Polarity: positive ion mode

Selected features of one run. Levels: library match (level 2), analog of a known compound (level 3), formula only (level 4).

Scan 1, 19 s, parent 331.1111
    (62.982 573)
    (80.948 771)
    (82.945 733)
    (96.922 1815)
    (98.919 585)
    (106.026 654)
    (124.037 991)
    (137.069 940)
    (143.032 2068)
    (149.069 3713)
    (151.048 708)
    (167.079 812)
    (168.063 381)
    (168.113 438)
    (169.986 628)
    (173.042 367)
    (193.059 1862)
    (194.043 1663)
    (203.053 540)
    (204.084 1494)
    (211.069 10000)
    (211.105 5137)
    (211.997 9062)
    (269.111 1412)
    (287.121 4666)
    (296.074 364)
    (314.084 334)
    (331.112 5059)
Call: C11H20N2NaO8+; most likely C11H20N2O8 as [M+Na]+. No structure assigned. Class: Carboxylic acids and derivatives.
Peak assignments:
- 106.026: C4H5NNaO+
- 124.037: C4H7NNaO2+
- 137.069: C5H10N2NaO+ (C6H10O7 lost)
- 143.032: C4H8NaO4+ (C7H12N2O4 lost)
- 149.069: C6H10N2NaO+ (C5H10O7 lost)
- 151.048: C5H8N2NaO2+ (C6H12O6 lost)
- 167.079: C6H12N2NaO2+ (C5H8O6 lost)
- 193.059: C7H10N2NaO3+ (C4H10O5 lost)
- 194.043: C7H9NNaO4+ (C4H11NO4 lost)
- 203.053: C6H12NaO6+ (C5H8N2O2 lost)
- 204.084: C6H15NNaO5+ (C5H5NO3 lost)
- 211.069: C7H12N2NaO4+ (C4H8O4 lost)
- 211.105: C8H16N2NaO3+ (C3H4O5 lost)
- 269.111: C10H18N2NaO5+ (CH2O3 lost)
- 287.121: C10H20N2NaO6+ (CO2 lost)
- 331.112: C11H20N2NaO8+ (precursor)
Candidates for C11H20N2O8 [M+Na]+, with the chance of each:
- NC(=O)CCC(NC(C=O)C(O)C(O)C(O)CO)C(=O)O (in silico) (0.14)
- NC(CCC(=O)NC(C=O)C(O)C(O)C(O)CO)C(=O)O (0.04)
- none of these (0.82)

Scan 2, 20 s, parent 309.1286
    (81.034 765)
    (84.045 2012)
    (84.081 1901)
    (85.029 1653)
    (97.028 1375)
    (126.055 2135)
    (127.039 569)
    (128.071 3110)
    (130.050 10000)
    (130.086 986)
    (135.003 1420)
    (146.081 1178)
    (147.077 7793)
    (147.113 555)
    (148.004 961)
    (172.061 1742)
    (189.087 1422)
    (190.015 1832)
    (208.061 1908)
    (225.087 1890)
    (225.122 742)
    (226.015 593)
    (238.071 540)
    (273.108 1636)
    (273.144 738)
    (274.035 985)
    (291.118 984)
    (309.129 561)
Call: C11H21N2O8+; most likely C11H20N2O8 as [M+H]+. No structure assigned. Class: Carboxylic acids and derivatives.
Peak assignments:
- 81.034: C5H5O+
- 84.045: C4H6NO+
- 84.081: C5H10N+
- 85.029: C4H5O2+
- 97.028: C5H5O2+
- 126.055: C6H8NO2+ (C5H13NO6 lost)
- 127.039: C6H7O3+ (C5H14N2O5 lost)
- 128.071: C6H10NO2+ (C5H11NO6 lost)
- 130.050: C5H8NO3+ (C6H13NO5 lost)
- 130.086: C6H12NO2+ (C5H9NO6 lost)
- 135.003: C2H3N2O5+ (C9H18O3 lost)
- 146.081: C6H12NO3+ (C5H9NO5 lost)
- 147.077: C5H11N2O3+ (C6H10O5 lost)
- 147.113: C6H15N2O2+ (C5H6O6 lost)
- 172.061: C7H10NO4+ (C4H11NO4 lost)
- 189.087: C7H13N2O4+ (C4H8O4 lost)
- 208.061: C10H10NO4+ (CH11NO4 lost)
- 225.087: C10H13N2O4+ (CH8O4 lost)
- 238.071: C11H12NO5+ (H9NO3 lost)
- 273.108: C11H17N2O6+ (2 H2O lost)
- 291.118: C11H19N2O7+ (H2O lost)
- 309.129: C11H21N2O8+ (precursor)
Candidates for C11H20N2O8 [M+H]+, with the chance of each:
- NC(=O)CCC(NCC1(O)OCC(O)C(O)C1O)C(=O)O (0.12)
- NC(=O)CCC(NCC(=O)C(O)C(O)C(O)CO)C(=O)O (0.10)
- NC(=O)CCC(NC(C=O)C(O)C(O)C(O)CO)C(=O)O (in silico) (0.09)
- NC(=O)CCC(NC1OC(CO)C(O)C(O)C1O)C(=O)O (0.05)
- none of these (0.64)

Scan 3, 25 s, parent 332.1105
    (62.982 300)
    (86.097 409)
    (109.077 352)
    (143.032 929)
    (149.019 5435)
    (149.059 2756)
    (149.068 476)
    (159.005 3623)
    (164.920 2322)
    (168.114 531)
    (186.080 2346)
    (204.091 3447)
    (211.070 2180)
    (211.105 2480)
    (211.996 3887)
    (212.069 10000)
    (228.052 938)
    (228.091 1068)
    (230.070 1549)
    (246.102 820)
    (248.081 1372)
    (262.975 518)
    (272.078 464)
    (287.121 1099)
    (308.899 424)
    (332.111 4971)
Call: Not annotated.

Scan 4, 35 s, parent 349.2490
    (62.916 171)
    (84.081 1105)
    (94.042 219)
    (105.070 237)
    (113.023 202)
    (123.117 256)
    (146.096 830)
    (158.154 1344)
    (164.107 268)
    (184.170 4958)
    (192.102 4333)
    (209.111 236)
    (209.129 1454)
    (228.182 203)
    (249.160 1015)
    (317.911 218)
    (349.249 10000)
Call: C20H33N2O3+; most likely C20H32N2O3 as [M+H]+. No structure assigned.
Peak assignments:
- 84.081: C5H10N+
- 105.070: C8H9+
- 113.023: C5H5O3+
- 123.117: C9H15+
- 146.096: C10H12N+
- 158.154: C9H20NO+ (C11H13NO2 lost)
- 164.107: C10H14NO+ (C10H19NO2 lost)
- 184.170: C11H22NO+ (C9H11NO2 lost)
- 192.102: C11H14NO2+ (C9H19NO lost)
- 209.129: C11H17N2O2+ (C9H16O lost)
- 249.160: C14H21N2O2+ (C6H12O lost)
- 349.249: C20H33N2O3+ (precursor)
Candidates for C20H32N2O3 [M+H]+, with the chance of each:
- CC1(C)CC(O)CC(C)(C)N1CCNC(Cc1ccccc1)C(=O)O (in silico) (0.22)
- none of these (0.78)

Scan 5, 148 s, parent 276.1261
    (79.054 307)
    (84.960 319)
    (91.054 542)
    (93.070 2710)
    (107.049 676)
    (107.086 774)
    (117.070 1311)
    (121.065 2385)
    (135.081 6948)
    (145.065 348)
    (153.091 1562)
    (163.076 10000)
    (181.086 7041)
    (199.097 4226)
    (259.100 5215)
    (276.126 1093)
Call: C12H22NO4S+; most likely C12H18O4S as [M+NH4]+. No structure assigned.
Peak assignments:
- 91.054: C7H7+ (C5H15NO4S lost)
- 93.070: C7H9+ (C5H13NO4S lost)
- 107.049: C7H7O+ (C5H15NO3S lost)
- 107.086: C8H11+ (C4H11NO4S lost)
- 117.070: C9H9+ (C3H13NO4S lost)
- 121.065: C8H9O+ (C4H13NO3S lost)
- 135.081: C9H11O+ (C3H11NO3S lost)
- 153.091: C9H13O2+ (C3H9NO2S lost)
- 163.076: C10H11O2+ (C2H11NO2S lost)
- 181.086: C10H13O3+ (C2H9NOS lost)
- 199.097: C10H15O4+ (C2H7NS lost)
- 259.100: C12H19O4S+ (NH3 lost)
- 276.126: C12H22NO4S+ (precursor)

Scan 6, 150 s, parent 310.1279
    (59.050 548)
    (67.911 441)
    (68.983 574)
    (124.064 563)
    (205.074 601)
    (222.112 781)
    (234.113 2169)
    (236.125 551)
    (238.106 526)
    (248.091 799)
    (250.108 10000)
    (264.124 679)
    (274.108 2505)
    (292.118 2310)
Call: Tentative composition C15H20NO6+.
Peak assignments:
- 59.050: C3H7O+
- 222.112: C12H16NO3+ (C3H4O3 lost)
- 234.113: C13H16NO3+ (C2H4O3 lost)
- 248.091: C13H14NO4+ (C2H6O2 lost)
- 250.108: C13H16NO4+ (C2H4O2 lost)
- 264.124: C14H18NO4+ (CH2O2 lost)
- 274.108: C15H16NO4+ (2 H2O lost)
- 292.118: C15H18NO5+ (H2O lost)

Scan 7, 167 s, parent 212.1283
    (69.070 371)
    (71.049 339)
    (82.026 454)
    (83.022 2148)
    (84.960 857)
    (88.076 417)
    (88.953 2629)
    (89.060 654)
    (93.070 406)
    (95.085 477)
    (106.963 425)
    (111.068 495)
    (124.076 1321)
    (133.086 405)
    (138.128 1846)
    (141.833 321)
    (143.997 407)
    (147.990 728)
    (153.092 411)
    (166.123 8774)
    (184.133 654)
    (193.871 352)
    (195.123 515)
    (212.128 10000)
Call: The ion is C11H18NO3+.
Peak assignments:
- 69.070: C5H9+ (C6H9NO3 lost)
- 88.076: C4H10NO+ (C7H8O2 lost)
- 93.070: C7H9+ (C4H9NO3 lost)
- 95.085: C7H11+ (C4H7NO3 lost)
- 124.076: C7H10NO+ (C4H8O2 lost)
- 138.128: C9H16N+ (C2H2O3 lost)
- 166.123: C10H16NO+ (CH2O2 lost)
- 184.133: C10H18NO2+ (CO lost)
- 212.128: C11H18NO3+ (precursor)

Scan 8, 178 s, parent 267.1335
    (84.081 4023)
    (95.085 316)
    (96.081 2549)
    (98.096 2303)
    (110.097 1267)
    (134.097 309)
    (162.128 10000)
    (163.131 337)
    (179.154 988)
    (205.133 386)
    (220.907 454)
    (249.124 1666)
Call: C13H19N2O4+ fits the precursor and fragments; [M+H]+ of C13H18N2O4. Structure not assigned.
Peak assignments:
- 84.081: C5H10N+ (C8H9NO4 lost)
- 96.081: C6H10N+ (C7H9NO4 lost)
- 98.096: C6H12N+ (C7H7NO4 lost)
- 110.097: C7H12N+ (C6H7NO4 lost)
- 162.128: C11H16N+ (C2H3NO4 lost)
- 179.154: C11H19N2+ (C2O4 lost)
- 249.124: C13H17N2O3+ (H2O lost)

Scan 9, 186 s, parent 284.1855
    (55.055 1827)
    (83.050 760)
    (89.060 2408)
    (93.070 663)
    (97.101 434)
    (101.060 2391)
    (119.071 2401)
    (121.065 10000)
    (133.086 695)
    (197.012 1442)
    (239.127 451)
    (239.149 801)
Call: The ion is C15H26NO4+.
Peak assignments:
- 55.055: C4H7+
- 83.050: C5H7O+
- 93.070: C7H9+ (C8H17NO4 lost)
- 97.101: C7H13+ (C8H13NO4 lost)
- 101.060: C5H9O2+ (C10H17NO2 lost)
- 119.071: C5H11O3+ (C10H15NO lost)
- 121.065: C8H9O+ (C7H17NO3 lost)
- 239.127: C13H19O4+ (C2H7N lost)

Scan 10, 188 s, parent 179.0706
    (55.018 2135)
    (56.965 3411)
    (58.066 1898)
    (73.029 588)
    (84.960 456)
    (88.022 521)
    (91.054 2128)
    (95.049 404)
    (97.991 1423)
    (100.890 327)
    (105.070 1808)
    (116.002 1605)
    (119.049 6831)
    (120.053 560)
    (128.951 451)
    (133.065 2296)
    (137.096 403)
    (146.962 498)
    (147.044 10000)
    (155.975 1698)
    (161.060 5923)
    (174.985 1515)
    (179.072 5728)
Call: C10H11O3+; most likely C10H10O3 as [M+H]+. No structure assigned.
Peak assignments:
- 55.018: C3H3O+ (C7H8O2 lost)
- 73.029: C3H5O2+ (C7H6O lost)
- 91.054: C7H7+ (C3H4O3 lost)
- 95.049: C6H7O+ (C4H4O2 lost)
- 105.070: C8H9+ (C2H2O3 lost)
- 119.049: C8H7O+ (C2H4O2 lost)
- 133.065: C9H9O+ (CH2O2 lost)
- 147.044: C9H7O2+ (CH4O lost)
- 161.060: C10H9O2+ (H2O lost)
- 179.072: C10H11O3+ (precursor)
Candidates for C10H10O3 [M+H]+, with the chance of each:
- Coniferyl aldehyde, COc1cc(C=CC=O)ccc1O (0.18)
- 3-(3-hydroxy-4-methoxyphenyl)prop-2-enal, COc1ccc(C=CC=O)cc1O (0.05)
- Methyl 4-hydroxycinnamate, COC(=O)C=Cc1ccc(O)cc1 (0.05)
- none of these (0.72)

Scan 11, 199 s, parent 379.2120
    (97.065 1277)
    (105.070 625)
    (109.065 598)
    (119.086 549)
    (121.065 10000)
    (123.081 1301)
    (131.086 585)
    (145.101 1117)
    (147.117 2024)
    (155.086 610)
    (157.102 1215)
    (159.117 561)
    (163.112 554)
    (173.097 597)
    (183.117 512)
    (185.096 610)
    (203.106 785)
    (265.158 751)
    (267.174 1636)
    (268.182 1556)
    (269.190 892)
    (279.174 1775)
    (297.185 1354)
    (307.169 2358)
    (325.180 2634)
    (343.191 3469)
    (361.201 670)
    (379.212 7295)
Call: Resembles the [M+H]+ spectrum of Hydrocortisone (CC12CCC(=O)C=C1CCC1C2C(O)CC2(C)C1CCC2(O)C(=O)CO, m/z 363.2166); the precursor differs by +O. That gives C21H30O6 ([M+H]+). Treat the relationship as a lead only.
Peak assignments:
- 97.065: C6H9O+
- 105.070: C8H9+
- 109.065: C7H9O+
- 119.086: C9H11+
- 121.065: C8H9O+
- 123.081: C8H11O+
- 131.086: C10H11+
- 145.101: C11H13+
- 147.117: C11H15+
- 155.086: C12H11+
- 157.102: C12H13+
- 159.117: C12H15+
- 163.112: C11H15O+
- 173.097: C12H13O+
- 183.117: C14H15+ (C7H16O6 lost)
- 185.096: C13H13O+ (C8H18O5 lost)
- 267.174: C19H23O+ (C2H8O5 lost)
- 269.190: C19H25O+ (C2H6O5 lost)
- 297.185: C20H25O2+ (CH6O4 lost)
- 325.180: C21H25O3+ (3 H2O lost)
- 379.212: C21H31O6+ (precursor)

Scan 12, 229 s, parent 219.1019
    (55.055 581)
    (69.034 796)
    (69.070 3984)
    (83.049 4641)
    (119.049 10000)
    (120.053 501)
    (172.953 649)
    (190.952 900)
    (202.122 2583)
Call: The ion is C13H15O3+.
Peak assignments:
- 55.055: C4H7+ (C9H8O3 lost)
- 69.034: C4H5O+ (C9H10O2 lost)
- 69.070: C5H9+ (C8H6O3 lost)
- 83.049: C5H7O+ (C8H8O2 lost)
- 119.049: C8H7O+ (C5H8O2 lost)

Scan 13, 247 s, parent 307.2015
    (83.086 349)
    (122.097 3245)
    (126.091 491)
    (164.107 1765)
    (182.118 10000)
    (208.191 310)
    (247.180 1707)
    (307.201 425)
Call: Tentative composition C17H27N2O3+.
Peak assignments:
- 122.097: C8H12N+ (C9H15NO3 lost)
- 126.091: C7H12NO+ (C10H15NO2 lost)
- 164.107: C10H14NO+ (C7H13NO2 lost)
- 182.118: C10H16NO2+ (C7H11NO lost)
- 247.180: C15H23N2O+ (C2H4O2 lost)
- 307.201: C17H27N2O3+ (precursor)

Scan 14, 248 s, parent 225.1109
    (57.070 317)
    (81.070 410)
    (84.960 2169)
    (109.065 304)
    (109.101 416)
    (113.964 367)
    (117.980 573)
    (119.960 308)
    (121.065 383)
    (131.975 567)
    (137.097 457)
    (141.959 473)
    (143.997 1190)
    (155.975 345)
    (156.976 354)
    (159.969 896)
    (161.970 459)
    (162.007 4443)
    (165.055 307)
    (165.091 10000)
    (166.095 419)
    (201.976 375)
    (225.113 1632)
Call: Not annotated.

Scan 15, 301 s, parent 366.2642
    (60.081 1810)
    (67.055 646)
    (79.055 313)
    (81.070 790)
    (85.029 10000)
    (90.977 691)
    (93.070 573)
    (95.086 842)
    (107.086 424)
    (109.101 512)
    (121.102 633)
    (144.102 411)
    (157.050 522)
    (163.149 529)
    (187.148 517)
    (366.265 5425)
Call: The ion is C21H36NO4+. Class: Fatty Acyls.
Peak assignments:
- 60.081: C3H10N+
- 67.055: C5H7+
- 81.070: C6H9+
- 85.029: C4H5O2+
- 93.070: C7H9+
- 95.086: C7H11+
- 107.086: C8H11+
- 109.101: C8H13+
- 121.102: C9H13+
- 144.102: C7H14NO2+
- 157.050: C7H9O4+
- 163.149: C12H19+
- 187.148: C14H19+ (C7H17NO4 lost)
- 366.265: C21H36NO4+ (precursor)

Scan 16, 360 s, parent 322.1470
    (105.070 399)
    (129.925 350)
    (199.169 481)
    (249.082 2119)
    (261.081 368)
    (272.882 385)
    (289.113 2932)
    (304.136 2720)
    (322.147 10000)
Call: Ion C17H24NO3S+; neutral C17H23NO3S, RDBE 7; structure open.
Peak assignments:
- 105.070: C8H9+
- 249.082: C13H15NO2S+•
- 261.081: C14H15NO2S+•
- 289.113: C16H19NO2S+•
- 304.136: C17H22NO2S+ (H2O lost)
- 322.147: C17H24NO3S+ (precursor)

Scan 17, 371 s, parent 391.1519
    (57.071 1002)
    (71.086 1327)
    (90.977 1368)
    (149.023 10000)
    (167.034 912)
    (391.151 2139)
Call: The ion is C22H24NaO5+. Another ion of the same compound would help confirm this.
Peak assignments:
- 57.071: C4H9+
- 71.086: C5H11+
- 149.023: C8H5O3+
- 167.034: C8H7O4+
- 391.151: C22H24NaO5+ (precursor)

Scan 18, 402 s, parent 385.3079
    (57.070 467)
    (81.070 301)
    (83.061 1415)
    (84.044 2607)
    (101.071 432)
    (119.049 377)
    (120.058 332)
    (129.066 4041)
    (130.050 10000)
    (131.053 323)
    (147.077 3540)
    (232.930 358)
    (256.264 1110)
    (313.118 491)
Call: C21H40N2O4, seen as [M+H]+. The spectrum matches Gln-C16:0, CCCCCCCCCCCCCCCC(=O)NC(CCC(N)=O)C(=O)O (MSI level 2). Chain isomers are possible.
Peak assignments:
- 81.070: C6H9+
- 83.061: C4H7N2+
- 84.044: C4H6NO+
- 101.071: C4H9N2O+
- 129.066: C5H9N2O2+
- 130.050: C5H8NO3+
- 147.077: C5H11N2O3+
- 256.264: C16H34NO+ (C5H7NO3 lost)

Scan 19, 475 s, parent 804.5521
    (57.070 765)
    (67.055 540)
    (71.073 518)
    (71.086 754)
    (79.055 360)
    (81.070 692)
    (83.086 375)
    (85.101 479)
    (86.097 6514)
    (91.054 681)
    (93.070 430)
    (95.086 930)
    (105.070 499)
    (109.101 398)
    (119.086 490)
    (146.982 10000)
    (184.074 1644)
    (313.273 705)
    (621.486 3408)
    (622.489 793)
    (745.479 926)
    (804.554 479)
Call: The ion is C44H80NNaO8P+. Class: Glycerophospholipids.
Peak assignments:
- 57.070: C4H9+
- 67.055: C5H7+
- 71.086: C5H11+
- 81.070: C6H9+
- 85.101: C6H13+
- 86.097: C5H12N+
- 91.054: C7H7+
- 93.070: C7H9+
- 95.086: C7H11+
- 105.070: C8H9+
- 119.086: C9H11+
- 146.982: C2H5NaO4P+
- 313.273: C19H37O3+
- 745.479: C41H71NaO8P+ (C3H9N lost)
- 804.554: C44H80NNaO8P+ (precursor)

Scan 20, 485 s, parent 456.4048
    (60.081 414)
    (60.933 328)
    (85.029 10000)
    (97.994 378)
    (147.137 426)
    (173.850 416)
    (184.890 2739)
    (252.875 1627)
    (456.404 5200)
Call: The ion is C27H54NO4+. Class: Fatty Acyls.
Peak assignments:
- 60.081: C3H10N+
- 85.029: C4H5O2+
- 147.137: C8H19O2+
- 456.404: C27H54NO4+ (precursor)
